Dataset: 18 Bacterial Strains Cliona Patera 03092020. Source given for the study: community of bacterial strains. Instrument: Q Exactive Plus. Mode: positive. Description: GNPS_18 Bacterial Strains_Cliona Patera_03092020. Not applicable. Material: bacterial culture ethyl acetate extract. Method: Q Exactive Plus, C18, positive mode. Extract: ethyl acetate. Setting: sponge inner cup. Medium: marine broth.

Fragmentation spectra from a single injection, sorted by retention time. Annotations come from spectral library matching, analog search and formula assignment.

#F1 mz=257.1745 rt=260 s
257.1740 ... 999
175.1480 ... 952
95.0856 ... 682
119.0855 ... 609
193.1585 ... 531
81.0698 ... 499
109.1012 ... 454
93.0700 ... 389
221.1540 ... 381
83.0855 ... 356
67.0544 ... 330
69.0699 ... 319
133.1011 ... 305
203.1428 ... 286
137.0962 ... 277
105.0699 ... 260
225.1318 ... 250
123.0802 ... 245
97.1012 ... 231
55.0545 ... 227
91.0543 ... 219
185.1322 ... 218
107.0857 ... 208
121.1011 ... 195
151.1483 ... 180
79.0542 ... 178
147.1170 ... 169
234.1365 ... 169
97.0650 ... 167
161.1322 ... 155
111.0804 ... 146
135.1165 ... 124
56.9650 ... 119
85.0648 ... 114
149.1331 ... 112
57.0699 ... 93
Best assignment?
Ion formula C14H25O4+; adduct and structure open.
Fragment ions: m/z 257.1740 C14H25O4+ (precursor) | m/z 221.1540 C14H21O2+ loss of 2 H2O | m/z 203.1428 C14H19O+ loss of 3 H2O | m/z 193.1585 C13H21O+ loss of CH2O2 + H2O | m/z 185.1322 C14H17+ loss of H8O4 | m/z 175.1480 C13H19+ loss of CH6O4 | m/z 161.1322 C12H17+ loss of C2H8O4 | m/z 151.1483 C11H19+ | m/z 149.1331 C11H17+ | m/z 147.1170 C11H15+ | m/z 137.0962 C9H13O+ | m/z 135.1165 C10H15+ | m/z 133.1011 C10H13+ | m/z 123.0802 C8H11O+ | m/z 121.1011 C9H13+ | m/z 119.0855 C9H11+ | m/z 111.0804 C7H11O+ | m/z 109.1012 C8H13+ | m/z 107.0857 C8H11+ | m/z 105.0699 C8H9+ | m/z 97.1012 C7H13+ | m/z 97.0650 C6H9O+ | m/z 95.0856 C7H11+ | m/z 93.0700 C7H9+ | m/z 91.0543 C7H7+ | m/z 85.0648 C5H9O+ | m/z 83.0855 C6H11+ | m/z 81.0698 C6H9+ | m/z 79.0542 C6H7+ | m/z 69.0699 C5H9+ | m/z 67.0544 C5H7+ | m/z 57.0699 C4H9+ | m/z 55.0545 C4H7+

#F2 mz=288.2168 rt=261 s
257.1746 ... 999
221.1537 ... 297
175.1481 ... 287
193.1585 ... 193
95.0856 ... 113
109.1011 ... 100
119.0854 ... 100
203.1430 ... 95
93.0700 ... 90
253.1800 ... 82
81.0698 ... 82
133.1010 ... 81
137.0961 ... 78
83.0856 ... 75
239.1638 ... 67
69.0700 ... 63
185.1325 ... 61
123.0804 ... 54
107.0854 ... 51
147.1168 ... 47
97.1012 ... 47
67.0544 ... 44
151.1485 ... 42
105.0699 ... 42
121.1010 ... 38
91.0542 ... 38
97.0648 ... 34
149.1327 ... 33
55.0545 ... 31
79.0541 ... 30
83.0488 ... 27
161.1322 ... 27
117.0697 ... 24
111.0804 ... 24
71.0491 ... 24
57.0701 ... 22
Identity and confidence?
Ion formula C15H30NO4+; adduct and structure open.
Fragment ions: m/z 257.1746 C14H25O4+ loss of CH5N | m/z 253.1800 C15H25O3+ loss of H2O + NH3 | m/z 239.1638 C14H23O3+ loss of CH7NO | m/z 221.1537 C14H21O2+ loss of CH9NO2 | m/z 203.1430 C14H19O+ loss of CH11NO3 | m/z 193.1585 C13H21O+ loss of C2H9NO3 | m/z 185.1325 C14H17+ | m/z 175.1481 C13H19+ | m/z 151.1485 C11H19+ | m/z 147.1168 C11H15+ | m/z 137.0961 C9H13O+ | m/z 133.1010 C10H13+ | m/z 123.0804 C8H11O+ | m/z 119.0854 C9H11+ | m/z 109.1011 C8H13+ | m/z 107.0854 C8H11+ | m/z 105.0699 C8H9+ | m/z 97.1012 C7H13+ | m/z 95.0856 C7H11+ | m/z 93.0700 C7H9+ | m/z 83.0856 C6H11+ | m/z 81.0698 C6H9+ | m/z 69.0700 C5H9+ | m/z 67.0544 C5H7+

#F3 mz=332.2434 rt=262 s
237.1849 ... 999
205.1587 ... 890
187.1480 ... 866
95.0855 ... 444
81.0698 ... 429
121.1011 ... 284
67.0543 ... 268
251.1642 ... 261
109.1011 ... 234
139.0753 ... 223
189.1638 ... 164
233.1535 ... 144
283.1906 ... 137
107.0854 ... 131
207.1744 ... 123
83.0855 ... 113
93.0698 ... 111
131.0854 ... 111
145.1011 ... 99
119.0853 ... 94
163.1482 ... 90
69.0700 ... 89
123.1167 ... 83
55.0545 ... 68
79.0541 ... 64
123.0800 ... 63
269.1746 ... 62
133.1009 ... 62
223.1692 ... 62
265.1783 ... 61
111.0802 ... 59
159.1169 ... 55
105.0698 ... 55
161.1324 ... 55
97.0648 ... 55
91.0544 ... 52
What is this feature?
C17H34NO5+; most likely C17H30O5 as [M+NH4]+. No structure assigned.
Fragment ions: m/z 283.1906 C16H27O4+ loss of CH7NO | m/z 269.1746 C15H25O4+ loss of C2H9NO | m/z 251.1642 C15H23O3+ loss of C2H11NO2 | m/z 237.1849 C15H25O2+ loss of C2H9NO3 | m/z 233.1535 C15H21O2+ loss of C2H13NO3 | m/z 223.1692 C14H23O2+ | m/z 207.1744 C14H23O+ | m/z 205.1587 C14H21O+ | m/z 189.1638 C14H21+ | m/z 187.1480 C14H19+ | m/z 163.1482 C12H19+ | m/z 161.1324 C12H17+ | m/z 159.1169 C12H15+ | m/z 145.1011 C11H13+ | m/z 139.0753 C8H11O2+ | m/z 133.1009 C10H13+ | m/z 131.0854 C10H11+ | m/z 123.1167 C9H15+ | m/z 123.0800 C8H11O+ | m/z 121.1011 C9H13+ | m/z 119.0853 C9H11+ | m/z 111.0802 C7H11O+ | m/z 109.1011 C8H13+ | m/z 107.0854 C8H11+ | m/z 105.0698 C8H9+ | m/z 97.0648 C6H9O+ | m/z 95.0855 C7H11+ | m/z 93.0698 C7H9+ | m/z 91.0544 C7H7+ | m/z 83.0855 C6H11+ | m/z 81.0698 C6H9+ | m/z 79.0541 C6H7+ | m/z 69.0700 C5H9+ | m/z 67.0543 C5H7+ | m/z 55.0545 C4H7+

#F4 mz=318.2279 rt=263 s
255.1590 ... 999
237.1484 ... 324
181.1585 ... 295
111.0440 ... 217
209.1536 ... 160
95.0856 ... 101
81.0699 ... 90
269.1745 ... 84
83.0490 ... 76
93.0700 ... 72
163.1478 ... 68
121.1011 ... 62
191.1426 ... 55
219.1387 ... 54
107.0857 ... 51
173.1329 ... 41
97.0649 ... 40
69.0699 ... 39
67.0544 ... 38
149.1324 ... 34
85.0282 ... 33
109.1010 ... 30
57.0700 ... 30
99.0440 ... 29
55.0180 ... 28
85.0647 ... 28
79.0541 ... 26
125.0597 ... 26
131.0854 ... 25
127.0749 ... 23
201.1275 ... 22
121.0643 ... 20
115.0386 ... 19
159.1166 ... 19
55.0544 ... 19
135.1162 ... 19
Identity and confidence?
Ion formula C16H32NO5+; adduct and structure open.
Fragment ions: m/z 269.1745 C15H25O4+ loss of CH7NO | m/z 255.1590 C14H23O4+ loss of C2H9NO | m/z 237.1484 C14H21O3+ loss of C2H11NO2 | m/z 219.1387 C14H19O2+ loss of C2H13NO3 | m/z 209.1536 C13H21O2+ | m/z 191.1426 C13H19O+ | m/z 181.1585 C12H21O+ | m/z 173.1329 C13H17+ | m/z 163.1478 C12H19+ | m/z 121.1011 C9H13+ | m/z 111.0440 C6H7O2+ | m/z 107.0857 C8H11+ | m/z 95.0856 C7H11+ | m/z 93.0700 C7H9+ | m/z 83.0490 C5H7O+ | m/z 81.0699 C6H9+

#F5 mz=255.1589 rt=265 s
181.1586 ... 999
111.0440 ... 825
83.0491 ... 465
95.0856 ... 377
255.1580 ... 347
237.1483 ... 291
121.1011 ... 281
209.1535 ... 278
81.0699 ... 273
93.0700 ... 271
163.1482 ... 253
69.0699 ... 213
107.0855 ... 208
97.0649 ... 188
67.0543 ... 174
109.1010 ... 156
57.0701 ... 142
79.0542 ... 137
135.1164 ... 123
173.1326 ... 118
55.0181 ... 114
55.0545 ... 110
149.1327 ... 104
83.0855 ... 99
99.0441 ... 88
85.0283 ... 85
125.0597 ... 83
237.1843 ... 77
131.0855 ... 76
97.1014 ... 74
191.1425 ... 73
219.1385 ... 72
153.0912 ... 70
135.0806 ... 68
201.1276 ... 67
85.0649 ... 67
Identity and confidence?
Ion formula C14H23O4+; adduct and structure open. Co-elutes with F4, which gives this ion as a fragment: possibly formed in the source.
Fragment ions: m/z 255.1580 C14H23O4+ (precursor) | m/z 237.1483 C14H21O3+ loss of H2O | m/z 219.1385 C14H19O2+ loss of 2 H2O | m/z 209.1535 C13H21O2+ loss of CH2O2 | m/z 201.1276 C14H17O+ loss of 3 H2O | m/z 191.1425 C13H19O+ loss of CH2O2 + H2O | m/z 181.1586 C12H21O+ loss of C2H2O3 | m/z 173.1326 C13H17+ loss of CH6O4 | m/z 163.1482 C12H19+ loss of C2H4O4 | m/z 153.0912 C9H13O2+ | m/z 149.1327 C11H17+ | m/z 135.1164 C10H15+ | m/z 135.0806 C9H11O+ | m/z 131.0855 C10H11+ | m/z 125.0597 C7H9O2+ | m/z 121.1011 C9H13+ | m/z 111.0440 C6H7O2+ | m/z 109.1010 C8H13+ | m/z 107.0855 C8H11+ | m/z 99.0441 C5H7O2+ | m/z 97.1014 C7H13+ | m/z 97.0649 C6H9O+ | m/z 95.0856 C7H11+ | m/z 93.0700 C7H9+ | m/z 85.0649 C5H9O+ | m/z 85.0283 C4H5O2+ | m/z 83.0855 C6H11+ | m/z 83.0491 C5H7O+ | m/z 81.0699 C6H9+ | m/z 79.0542 C6H7+ | m/z 69.0699 C5H9+ | m/z 67.0543 C5H7+ | m/z 57.0701 C4H9+ | m/z 55.0545 C4H7+ | m/z 55.0181 C3H3O+

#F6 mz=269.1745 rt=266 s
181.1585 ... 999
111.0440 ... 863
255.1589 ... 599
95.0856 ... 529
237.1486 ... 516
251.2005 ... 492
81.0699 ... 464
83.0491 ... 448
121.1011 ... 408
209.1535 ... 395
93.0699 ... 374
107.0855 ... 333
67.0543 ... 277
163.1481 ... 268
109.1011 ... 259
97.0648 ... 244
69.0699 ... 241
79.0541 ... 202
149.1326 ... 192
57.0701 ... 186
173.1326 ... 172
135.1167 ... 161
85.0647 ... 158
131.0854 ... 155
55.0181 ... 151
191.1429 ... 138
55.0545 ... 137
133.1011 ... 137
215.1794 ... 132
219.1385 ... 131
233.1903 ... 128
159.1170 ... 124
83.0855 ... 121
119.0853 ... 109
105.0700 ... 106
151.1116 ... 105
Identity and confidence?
Ion formula C15H25O4+; adduct and structure open.
Fragment ions: m/z 255.1589 C14H23O4+ loss of CH2 | m/z 237.1486 C14H21O3+ loss of CH4O | m/z 219.1385 C14H19O2+ loss of CH6O2 | m/z 209.1535 C13H21O2+ loss of C2H4O2 | m/z 191.1429 C13H19O+ loss of C2H6O3 | m/z 181.1585 C12H21O+ loss of C3H4O3 | m/z 173.1326 C13H17+ loss of C2H8O4 | m/z 163.1481 C12H19+ | m/z 159.1170 C12H15+ | m/z 151.1116 C10H15O+ | m/z 149.1326 C11H17+ | m/z 135.1167 C10H15+ | m/z 133.1011 C10H13+ | m/z 131.0854 C10H11+ | m/z 121.1011 C9H13+ | m/z 119.0853 C9H11+ | m/z 111.0440 C6H7O2+ | m/z 109.1011 C8H13+ | m/z 107.0855 C8H11+ | m/z 105.0700 C8H9+ | m/z 97.0648 C6H9O+ | m/z 95.0856 C7H11+ | m/z 93.0699 C7H9+ | m/z 85.0647 C5H9O+ | m/z 83.0855 C6H11+ | m/z 83.0491 C5H7O+ | m/z 81.0699 C6H9+ | m/z 79.0541 C6H7+ | m/z 69.0699 C5H9+ | m/z 67.0543 C5H7+ | m/z 57.0701 C4H9+ | m/z 55.0545 C4H7+ | m/z 55.0181 C3H3O+

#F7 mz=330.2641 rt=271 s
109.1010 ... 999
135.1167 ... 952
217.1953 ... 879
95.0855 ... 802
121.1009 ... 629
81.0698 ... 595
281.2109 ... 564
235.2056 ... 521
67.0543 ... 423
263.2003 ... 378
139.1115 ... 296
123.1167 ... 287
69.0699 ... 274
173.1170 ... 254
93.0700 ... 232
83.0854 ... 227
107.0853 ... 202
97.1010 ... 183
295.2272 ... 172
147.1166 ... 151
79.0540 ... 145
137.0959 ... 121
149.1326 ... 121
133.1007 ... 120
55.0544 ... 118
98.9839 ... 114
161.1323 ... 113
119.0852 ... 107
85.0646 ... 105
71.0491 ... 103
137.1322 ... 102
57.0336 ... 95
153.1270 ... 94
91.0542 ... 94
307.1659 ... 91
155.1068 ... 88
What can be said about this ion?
C18H36NO4+; most likely C18H32O4 as [M+NH4]+. No structure assigned.
Fragment ions: m/z 295.2272 C18H31O3+ loss of H2O + NH3 | m/z 281.2109 C17H29O3+ loss of CH7NO | m/z 263.2003 C17H27O2+ loss of CH9NO2 | m/z 235.2056 C16H27O+ loss of C2H9NO3 | m/z 217.1953 C16H25+ | m/z 173.1170 C9H17O3+ | m/z 161.1323 C12H17+ | m/z 155.1068 C9H15O2+ | m/z 153.1270 C10H17O+ | m/z 149.1326 C11H17+ | m/z 147.1166 C11H15+ | m/z 139.1115 C9H15O+ | m/z 137.1322 C10H17+ | m/z 137.0959 C9H13O+ | m/z 135.1167 C10H15+ | m/z 133.1007 C10H13+ | m/z 123.1167 C9H15+ | m/z 121.1009 C9H13+ | m/z 119.0852 C9H11+ | m/z 109.1010 C8H13+ | m/z 107.0853 C8H11+ | m/z 97.1010 C7H13+ | m/z 95.0855 C7H11+ | m/z 93.0700 C7H9+ | m/z 91.0542 C7H7+ | m/z 85.0646 C5H9O+ | m/z 83.0854 C6H11+ | m/z 81.0698 C6H9+ | m/z 79.0540 C6H7+ | m/z 71.0491 C4H7O+ | m/z 69.0699 C5H9+ | m/z 67.0543 C5H7+ | m/z 57.0336 C3H5O+ | m/z 55.0544 C4H7+

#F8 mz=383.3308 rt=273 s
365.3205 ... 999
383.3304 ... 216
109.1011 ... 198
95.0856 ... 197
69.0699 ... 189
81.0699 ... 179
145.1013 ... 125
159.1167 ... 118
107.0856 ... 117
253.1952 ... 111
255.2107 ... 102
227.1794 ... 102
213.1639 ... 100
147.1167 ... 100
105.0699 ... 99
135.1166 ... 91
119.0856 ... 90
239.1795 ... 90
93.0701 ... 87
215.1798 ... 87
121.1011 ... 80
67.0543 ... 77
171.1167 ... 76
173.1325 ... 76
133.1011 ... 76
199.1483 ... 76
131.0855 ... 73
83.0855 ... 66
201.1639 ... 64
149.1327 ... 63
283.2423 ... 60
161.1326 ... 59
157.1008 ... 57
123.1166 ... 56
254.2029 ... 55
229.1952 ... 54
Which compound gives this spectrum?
Ion formula C27H43O+; adduct and structure open.
Fragment ions: m/z 383.3304 C27H43O+ (precursor) | m/z 365.3205 C27H41+ loss of H2O | m/z 283.2423 C21H31+ | m/z 255.2107 C19H27+ | m/z 253.1952 C19H25+ | m/z 239.1795 C18H23+ | m/z 229.1952 C17H25+ | m/z 227.1794 C17H23+ | m/z 215.1798 C16H23+ | m/z 213.1639 C16H21+ | m/z 201.1639 C15H21+ | m/z 199.1483 C15H19+ | m/z 173.1325 C13H17+ | m/z 171.1167 C13H15+ | m/z 161.1326 C12H17+ | m/z 159.1167 C12H15+ | m/z 157.1008 C12H13+ | m/z 149.1327 C11H17+ | m/z 147.1167 C11H15+ | m/z 145.1013 C11H13+ | m/z 135.1166 C10H15+ | m/z 133.1011 C10H13+ | m/z 131.0855 C10H11+ | m/z 123.1166 C9H15+ | m/z 121.1011 C9H13+ | m/z 119.0856 C9H11+ | m/z 109.1011 C8H13+ | m/z 107.0856 C8H11+ | m/z 105.0699 C8H9+ | m/z 95.0856 C7H11+ | m/z 93.0701 C7H9+ | m/z 83.0855 C6H11+ | m/z 81.0699 C6H9+ | m/z 69.0699 C5H9+ | m/z 67.0543 C5H7+

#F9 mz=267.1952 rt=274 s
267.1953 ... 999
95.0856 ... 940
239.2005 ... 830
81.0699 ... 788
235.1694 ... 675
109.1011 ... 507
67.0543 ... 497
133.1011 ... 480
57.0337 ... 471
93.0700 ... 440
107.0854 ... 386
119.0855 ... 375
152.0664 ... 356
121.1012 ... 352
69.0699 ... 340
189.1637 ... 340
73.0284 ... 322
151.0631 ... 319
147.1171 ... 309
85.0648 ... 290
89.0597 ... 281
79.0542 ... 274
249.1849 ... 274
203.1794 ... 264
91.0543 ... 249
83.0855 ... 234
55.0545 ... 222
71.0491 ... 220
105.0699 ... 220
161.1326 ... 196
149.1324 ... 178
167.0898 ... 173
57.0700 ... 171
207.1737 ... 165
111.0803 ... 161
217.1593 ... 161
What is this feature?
Ion formula C16H27O3+; adduct and structure open.
Fragment ions: m/z 267.1953 C16H27O3+ (precursor) | m/z 249.1849 C16H25O2+ loss of H2O | m/z 239.2005 C15H27O2+ loss of CO | m/z 235.1694 C15H23O2+ loss of CH4O | m/z 217.1593 C15H21O+ loss of CH6O2 | m/z 207.1737 C14H23O+ loss of C2H4O2 | m/z 203.1794 C15H23+ loss of CH2O2 + H2O | m/z 189.1637 C14H21+ loss of C2H6O3 | m/z 161.1326 C12H17+ | m/z 149.1324 C11H17+ | m/z 147.1171 C11H15+ | m/z 133.1011 C10H13+ | m/z 121.1012 C9H13+ | m/z 119.0855 C9H11+ | m/z 111.0803 C7H11O+ | m/z 109.1011 C8H13+ | m/z 107.0854 C8H11+ | m/z 105.0699 C8H9+ | m/z 95.0856 C7H11+ | m/z 93.0700 C7H9+ | m/z 91.0543 C7H7+ | m/z 85.0648 C5H9O+ | m/z 83.0855 C6H11+ | m/z 81.0699 C6H9+ | m/z 79.0542 C6H7+ | m/z 73.0284 C3H5O2+ | m/z 71.0491 C4H7O+ | m/z 69.0699 C5H9+ | m/z 67.0543 C5H7+ | m/z 57.0700 C4H9+ | m/z 57.0337 C3H5O+ | m/z 55.0545 C4H7+

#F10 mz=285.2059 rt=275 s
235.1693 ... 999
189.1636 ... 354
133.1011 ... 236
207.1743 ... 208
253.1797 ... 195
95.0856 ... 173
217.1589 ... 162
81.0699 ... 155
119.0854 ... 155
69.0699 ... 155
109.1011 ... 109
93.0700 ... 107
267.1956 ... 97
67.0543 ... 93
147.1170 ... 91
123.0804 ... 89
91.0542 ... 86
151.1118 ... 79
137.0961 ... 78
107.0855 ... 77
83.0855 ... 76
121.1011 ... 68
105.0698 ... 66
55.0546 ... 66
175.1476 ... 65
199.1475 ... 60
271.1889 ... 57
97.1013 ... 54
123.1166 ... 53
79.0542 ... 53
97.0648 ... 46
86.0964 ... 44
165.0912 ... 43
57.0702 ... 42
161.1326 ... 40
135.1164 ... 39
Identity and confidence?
C16H29O4+; most likely C16H28O4 as [M+H]+. No structure assigned.
Fragment ions: m/z 267.1956 C16H27O3+ loss of H2O | m/z 253.1797 C15H25O3+ loss of CH4O | m/z 235.1693 C15H23O2+ loss of CH6O2 | m/z 217.1589 C15H21O+ loss of CH8O3 | m/z 207.1743 C14H23O+ loss of C2H6O3 | m/z 199.1475 C15H19+ loss of CH10O4 | m/z 189.1636 C14H21+ loss of C2H8O4 | m/z 175.1476 C13H19+ | m/z 151.1118 C10H15O+ | m/z 147.1170 C11H15+ | m/z 137.0961 C9H13O+ | m/z 133.1011 C10H13+ | m/z 123.1166 C9H15+ | m/z 123.0804 C8H11O+ | m/z 121.1011 C9H13+ | m/z 119.0854 C9H11+ | m/z 109.1011 C8H13+ | m/z 107.0855 C8H11+ | m/z 105.0698 C8H9+ | m/z 97.1013 C7H13+ | m/z 97.0648 C6H9O+ | m/z 95.0856 C7H11+ | m/z 93.0700 C7H9+ | m/z 91.0542 C7H7+ | m/z 83.0855 C6H11+ | m/z 81.0699 C6H9+ | m/z 79.0542 C6H7+ | m/z 69.0699 C5H9+ | m/z 67.0543 C5H7+ | m/z 57.0702 C4H9+ | m/z 55.0546 C4H7+

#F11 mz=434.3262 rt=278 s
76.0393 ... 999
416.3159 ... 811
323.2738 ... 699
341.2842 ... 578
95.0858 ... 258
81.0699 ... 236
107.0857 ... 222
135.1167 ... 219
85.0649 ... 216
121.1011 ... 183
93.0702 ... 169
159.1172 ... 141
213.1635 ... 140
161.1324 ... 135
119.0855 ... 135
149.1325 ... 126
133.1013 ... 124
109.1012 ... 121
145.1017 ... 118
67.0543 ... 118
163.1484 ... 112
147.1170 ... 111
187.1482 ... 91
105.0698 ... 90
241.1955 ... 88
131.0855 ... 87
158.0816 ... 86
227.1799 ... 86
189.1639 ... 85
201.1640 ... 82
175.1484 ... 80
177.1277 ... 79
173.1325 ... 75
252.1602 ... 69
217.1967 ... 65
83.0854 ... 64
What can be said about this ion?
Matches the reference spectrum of Glycolithocholic acid. Formula C26H43NO4, ion [M+H]+, structure CC(CCC(=O)NCC(=O)O)C1CCC2C3CCC4CC(O)CCC4(C)C3CCC12C.
Fragment ions: m/z 416.3159 C26H42NO3+ loss of H2O | m/z 341.2842 C24H37O+ loss of C2H7NO3 | m/z 323.2738 C24H35+ | m/z 252.1602 C14H22NO3+ | m/z 241.1955 C18H25+ | m/z 227.1799 C17H23+ | m/z 213.1635 C16H21+ | m/z 201.1640 C15H21+ | m/z 189.1639 C14H21+ | m/z 187.1482 C14H19+ | m/z 175.1484 C13H19+ | m/z 173.1325 C13H17+ | m/z 163.1484 C12H19+ | m/z 161.1324 C12H17+ | m/z 159.1172 C12H15+ | m/z 158.0816 C7H12NO3+ | m/z 149.1325 C11H17+ | m/z 147.1170 C11H15+ | m/z 145.1017 C11H13+ | m/z 135.1167 C10H15+ | m/z 133.1013 C10H13+ | m/z 131.0855 C10H11+ | m/z 121.1011 C9H13+ | m/z 119.0855 C9H11+ | m/z 109.1012 C8H13+ | m/z 107.0857 C8H11+ | m/z 105.0698 C8H9+ | m/z 95.0858 C7H11+ | m/z 93.0702 C7H9+ | m/z 85.0649 C5H9O+ | m/z 81.0699 C6H9+ | m/z 76.0393 C2H6NO2+

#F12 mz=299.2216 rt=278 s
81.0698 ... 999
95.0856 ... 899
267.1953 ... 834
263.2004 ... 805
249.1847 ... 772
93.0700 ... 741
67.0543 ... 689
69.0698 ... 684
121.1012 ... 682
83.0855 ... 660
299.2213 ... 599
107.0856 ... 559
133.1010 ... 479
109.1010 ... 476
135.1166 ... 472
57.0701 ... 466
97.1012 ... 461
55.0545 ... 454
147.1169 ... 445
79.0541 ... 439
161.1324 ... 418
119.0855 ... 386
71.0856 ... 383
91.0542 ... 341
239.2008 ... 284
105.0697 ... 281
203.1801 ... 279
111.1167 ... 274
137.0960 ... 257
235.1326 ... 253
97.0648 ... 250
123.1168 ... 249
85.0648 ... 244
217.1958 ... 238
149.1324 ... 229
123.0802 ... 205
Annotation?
Ion formula C17H31O4+; adduct and structure open.
Fragment ions: m/z 299.2213 C17H31O4+ (precursor) | m/z 267.1953 C16H27O3+ loss of CH4O | m/z 263.2004 C17H27O2+ loss of 2 H2O | m/z 249.1847 C16H25O2+ loss of CH6O2 | m/z 239.2008 C15H27O2+ loss of C2H4O2 | m/z 217.1958 C16H25+ loss of CH6O4 | m/z 203.1801 C15H23+ loss of C2H8O4 | m/z 161.1324 C12H17+ | m/z 149.1324 C11H17+ | m/z 147.1169 C11H15+ | m/z 137.0960 C9H13O+ | m/z 135.1166 C10H15+ | m/z 133.1010 C10H13+ | m/z 123.1168 C9H15+ | m/z 123.0802 C8H11O+ | m/z 121.1012 C9H13+ | m/z 119.0855 C9H11+ | m/z 111.1167 C8H15+ | m/z 109.1010 C8H13+ | m/z 107.0856 C8H11+ | m/z 105.0697 C8H9+ | m/z 97.1012 C7H13+ | m/z 97.0648 C6H9O+ | m/z 95.0856 C7H11+ | m/z 93.0700 C7H9+ | m/z 91.0542 C7H7+ | m/z 85.0648 C5H9O+ | m/z 83.0855 C6H11+ | m/z 81.0698 C6H9+ | m/z 79.0541 C6H7+ | m/z 71.0856 C5H11+ | m/z 69.0698 C5H9+ | m/z 67.0543 C5H7+ | m/z 57.0701 C4H9+ | m/z 55.0545 C4H7+

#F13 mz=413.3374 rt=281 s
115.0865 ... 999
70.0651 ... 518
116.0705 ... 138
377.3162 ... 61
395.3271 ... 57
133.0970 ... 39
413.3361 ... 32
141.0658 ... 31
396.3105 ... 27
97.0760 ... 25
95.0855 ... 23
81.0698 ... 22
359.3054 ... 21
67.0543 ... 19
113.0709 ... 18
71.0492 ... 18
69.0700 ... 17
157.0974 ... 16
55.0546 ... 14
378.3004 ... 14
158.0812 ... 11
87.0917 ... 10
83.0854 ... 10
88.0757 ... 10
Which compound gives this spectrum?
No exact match. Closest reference: FA 16:1 amide of ornithine ([M+H]+ 369.3112), shifted by +44.0262 (+C2H4O). Formula C23H44N2O4, [M+H]+.
Fragment ions: m/z 413.3361 C23H45N2O4+ (precursor) | m/z 396.3105 C23H42NO4+ loss of NH3 | m/z 395.3271 C23H43N2O3+ loss of H2O | m/z 377.3162 C23H41N2O2+ loss of 2 H2O | m/z 157.0974 C7H13N2O2+ | m/z 133.0970 C5H13N2O2+ | m/z 116.0705 C5H10NO2+ | m/z 115.0865 C5H11N2O+ | m/z 97.0760 C5H9N2+ | m/z 95.0855 C7H11+ | m/z 87.0917 C4H11N2+ | m/z 83.0854 C6H11+ | m/z 81.0698 C6H9+ | m/z 71.0492 C4H7O+ | m/z 70.0651 C4H8N+ | m/z 69.0700 C5H9+ | m/z 67.0543 C5H7+ | m/z 55.0546 C4H7+

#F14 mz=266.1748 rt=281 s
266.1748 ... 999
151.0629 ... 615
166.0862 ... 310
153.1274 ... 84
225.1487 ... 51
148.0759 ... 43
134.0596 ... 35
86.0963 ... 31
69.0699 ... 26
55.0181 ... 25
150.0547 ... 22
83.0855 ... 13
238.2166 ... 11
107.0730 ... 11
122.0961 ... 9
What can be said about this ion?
Ion formula C15H24NO3+; adduct and structure open.
Fragment ions: m/z 266.1748 C15H24NO3+ (precursor) | m/z 225.1487 C13H21O3+ loss of C2H3N | m/z 166.0862 C9H12NO2+ | m/z 153.1274 C10H17O+ | m/z 151.0629 C8H9NO2+• | m/z 148.0759 C9H10NO+ | m/z 134.0596 C8H8NO+ | m/z 86.0963 C5H12N+ | m/z 69.0699 C5H9+ | m/z 55.0181 C3H3O+

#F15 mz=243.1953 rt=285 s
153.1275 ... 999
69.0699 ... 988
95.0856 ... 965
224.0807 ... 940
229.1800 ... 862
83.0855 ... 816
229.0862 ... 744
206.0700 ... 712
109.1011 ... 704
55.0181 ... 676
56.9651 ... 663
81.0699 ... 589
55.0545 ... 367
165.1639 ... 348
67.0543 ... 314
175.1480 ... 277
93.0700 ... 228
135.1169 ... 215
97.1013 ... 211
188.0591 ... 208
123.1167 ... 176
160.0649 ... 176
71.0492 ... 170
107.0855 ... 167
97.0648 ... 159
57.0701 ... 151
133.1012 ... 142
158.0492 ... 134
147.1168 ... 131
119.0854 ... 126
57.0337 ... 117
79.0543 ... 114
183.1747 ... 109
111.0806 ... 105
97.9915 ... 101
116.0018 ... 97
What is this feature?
C14H27O3+; most likely C14H26O3 as [M+H]+. No structure assigned.
Fragment ions: m/z 229.1800 C13H25O3+ loss of CH2 | m/z 183.1747 C12H23O+ loss of C2H4O2 | m/z 175.1480 C13H19+ loss of CH8O3 | m/z 165.1639 C12H21+ loss of C2H6O3 | m/z 153.1275 C10H17O+ loss of C4H10O2 | m/z 147.1168 C11H15+ loss of C3H12O3 | m/z 133.1012 C10H13+ | m/z 123.1167 C9H15+ | m/z 119.0854 C9H11+ | m/z 111.0806 C7H11O+ | m/z 109.1011 C8H13+ | m/z 107.0855 C8H11+ | m/z 97.1013 C7H13+ | m/z 97.0648 C6H9O+ | m/z 95.0856 C7H11+ | m/z 93.0700 C7H9+ | m/z 83.0855 C6H11+ | m/z 81.0699 C6H9+ | m/z 79.0543 C6H7+ | m/z 71.0492 C4H7O+ | m/z 69.0699 C5H9+ | m/z 67.0543 C5H7+ | m/z 57.0701 C4H9+ | m/z 57.0337 C3H5O+ | m/z 55.0545 C4H7+ | m/z 55.0181 C3H3O+

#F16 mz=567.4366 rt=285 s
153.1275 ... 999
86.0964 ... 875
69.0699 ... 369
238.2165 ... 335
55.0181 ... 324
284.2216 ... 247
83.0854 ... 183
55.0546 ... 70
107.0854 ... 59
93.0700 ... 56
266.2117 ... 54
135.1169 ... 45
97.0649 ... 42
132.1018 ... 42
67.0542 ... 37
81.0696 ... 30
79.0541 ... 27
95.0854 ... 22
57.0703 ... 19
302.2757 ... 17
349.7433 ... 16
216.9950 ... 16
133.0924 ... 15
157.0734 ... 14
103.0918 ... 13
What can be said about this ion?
Ion formula C32H59N2O6+; adduct and structure open.
Fragment ions: m/z 284.2216 C16H30NO3+ | m/z 266.2117 C16H28NO2+ | m/z 238.2165 C15H28NO+ | m/z 153.1275 C10H17O+ | m/z 135.1169 C10H15+ | m/z 132.1018 C6H14NO2+ | m/z 107.0854 C8H11+ | m/z 97.0649 C6H9O+ | m/z 93.0700 C7H9+ | m/z 86.0964 C5H12N+ | m/z 83.0854 C6H11+ | m/z 69.0699 C5H9+ | m/z 55.0546 C4H7+ | m/z 55.0181 C3H3O+

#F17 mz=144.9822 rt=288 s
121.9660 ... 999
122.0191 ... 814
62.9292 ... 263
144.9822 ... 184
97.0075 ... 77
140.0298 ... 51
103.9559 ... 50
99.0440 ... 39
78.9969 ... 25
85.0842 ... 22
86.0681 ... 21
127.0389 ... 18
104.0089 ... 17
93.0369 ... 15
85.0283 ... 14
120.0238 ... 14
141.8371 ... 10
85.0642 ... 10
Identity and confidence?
Unassigned.

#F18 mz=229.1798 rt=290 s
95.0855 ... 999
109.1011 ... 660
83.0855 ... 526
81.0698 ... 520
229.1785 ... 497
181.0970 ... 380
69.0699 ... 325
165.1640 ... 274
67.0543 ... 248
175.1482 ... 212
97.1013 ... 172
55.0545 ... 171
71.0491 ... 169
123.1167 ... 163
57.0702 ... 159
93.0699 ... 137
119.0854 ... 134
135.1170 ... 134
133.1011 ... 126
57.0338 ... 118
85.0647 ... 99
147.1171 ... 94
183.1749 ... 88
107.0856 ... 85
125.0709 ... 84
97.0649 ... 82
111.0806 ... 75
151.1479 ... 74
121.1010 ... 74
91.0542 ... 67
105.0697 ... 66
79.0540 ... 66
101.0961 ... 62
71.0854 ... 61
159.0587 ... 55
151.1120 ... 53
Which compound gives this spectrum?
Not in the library, but it fragments like FA 18:2;O offset by -68.0626 = -C5H8. Ion C13H25O3+, neutral C13H24O3. The link is tentative.
Fragment ions: m/z 229.1785 C13H25O3+ (precursor) | m/z 175.1482 C13H19+ loss of 3 H2O | m/z 147.1171 C11H15+ loss of C2H10O3 | m/z 135.1170 C10H15+ loss of C3H10O3 | m/z 133.1011 C10H13+ loss of C3H12O3 | m/z 123.1167 C9H15+ | m/z 121.1010 C9H13+ | m/z 119.0854 C9H11+ | m/z 111.0806 C7H11O+ | m/z 109.1011 C8H13+ | m/z 107.0856 C8H11+ | m/z 105.0697 C8H9+ | m/z 97.1013 C7H13+ | m/z 97.0649 C6H9O+ | m/z 95.0855 C7H11+ | m/z 93.0699 C7H9+ | m/z 91.0542 C7H7+ | m/z 85.0647 C5H9O+ | m/z 83.0855 C6H11+ | m/z 81.0698 C6H9+ | m/z 79.0540 C6H7+ | m/z 71.0854 C5H11+ | m/z 71.0491 C4H7O+ | m/z 69.0699 C5H9+ | m/z 67.0543 C5H7+ | m/z 57.0702 C4H9+ | m/z 57.0338 C3H5O+ | m/z 55.0545 C4H7+
